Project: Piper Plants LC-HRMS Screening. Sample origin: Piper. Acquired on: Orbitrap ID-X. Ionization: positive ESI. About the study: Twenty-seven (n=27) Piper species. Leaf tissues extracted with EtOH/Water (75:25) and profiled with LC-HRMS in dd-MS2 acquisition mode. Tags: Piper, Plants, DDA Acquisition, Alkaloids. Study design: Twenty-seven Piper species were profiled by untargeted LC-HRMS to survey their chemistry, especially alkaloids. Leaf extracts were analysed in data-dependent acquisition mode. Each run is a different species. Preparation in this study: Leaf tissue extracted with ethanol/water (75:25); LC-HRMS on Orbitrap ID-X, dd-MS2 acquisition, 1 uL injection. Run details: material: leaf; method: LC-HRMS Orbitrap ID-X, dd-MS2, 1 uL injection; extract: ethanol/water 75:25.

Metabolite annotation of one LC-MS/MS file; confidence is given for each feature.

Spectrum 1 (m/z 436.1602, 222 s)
above 30% of base peak: 137.0233 [C7H5O3+] 121.0647 [C8H9O+]. 10-30%: 274.1083 149.0235 [C8H5O3+] 138.0915 [C8H12NO+]. below 10%: 368.2389 85.0285 81.0264.
Result: Likely formula C21H25NO9 ([M+H]+, ion C21H26NO9+). Likely class: Organooxygen compounds.
Ranked candidates for C21H25NO9 [M+H]+: 0.10 O=C(NCCc1ccc(O)cc1)c1cc(O)ccc1OC1OC(CO)C(O)C(O)C1O (in silico); 0.90 something else

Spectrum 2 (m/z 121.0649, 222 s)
above 30% of base peak: 103.0541 [C8H7+ (loss of H2O)] 95.0490 [C6H7O+ (loss of C2H2)] 91.0541 [C7H7+ (loss of CH2O)]. 10-30%: 93.0697 [C7H9+ (loss of CO)] 77.0384 [C6H5+ (loss of C2H4O)]. below 10%: 121.0647 [C8H9O+ precursor] 105.0446 65.0384 [C5H5+ (loss of C3H4O)] 53.0385 [C4H5+ (loss of C4H4O)] 51.0228 [C4H3+ (loss of C4H6O)].
Result: The ion is C8H9O+. Possibly formed in the source. Co-elutes with 1, which gives this ion as a fragment: possibly formed in the source.

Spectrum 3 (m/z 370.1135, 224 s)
above 30% of base peak: 179.0339 [C9H7O4+]. 10-30%: 161.0233 [C9H5O3+] 151.0389 [C8H7O3+] 139.0390 [C7H7O3+] 133.0284 [C8H5O2+] 111.0440 [C6H7O2+] 107.0491 [C7H7O+] 83.0491 [C5H7O+]. below 10%: 157.0495 129.0546 [C6H9O3+] 123.0441 [C7H7O2+] 121.0284 [C7H5O2+] 95.0492 [C6H7O+] 93.0334 [C6H5O+] 85.0284 69.0335 [C4H5O+] 67.0542.
Result: The ion is C16H20NO9+.

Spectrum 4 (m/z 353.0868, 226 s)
above 30% of base peak: 179.0341 [C9H7O4+] 161.0235 [C9H5O3+] 151.0390 [C8H7O3+] 133.0285 [C8H5O2+] 123.0441 [C7H7O2+] 111.0441 [C6H7O2+] 107.0492 [C7H7O+] 83.0491 [C5H7O+]. 10-30%: 139.0390 [C7H7O3+] 129.0547 [C6H9O3+] 95.0492 [C6H7O+] 93.0335 [C6H5O+] 85.0284 [C4H5O2+] 69.0335 [C4H5O+] 67.0543 [C5H7+]. below 10%: 163.0392 [C9H7O3+] 105.0334 [C7H5O+] 65.0386 [C5H5+].
Result: Likely formula C16H16O9 ([M+H]+, ion C16H17O9+).
Ranked candidates for C16H16O9 [M+H]+: 0.15 Chlorogenoquinone (Not validated), O=C(C=CC1=CC(=O)C(=O)C=C1)OC1CC(O)(C(=O)O)CC(O)C1O; 0.85 something else

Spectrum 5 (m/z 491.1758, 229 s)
above 30% of base peak: 177.0549 [C10H9O3+]. 10-30%: 207.1371 [C13H19O2+] 145.0284 [C9H5O2+]. below 10%: 363.8417 225.1486 [C13H21O3+] 195.1383 [C12H19O2+] 147.0454 127.0391 [C6H7O3+] 121.9354 89.0592 [C4H9O2+].
Result: Tentative composition C21H31O13+.
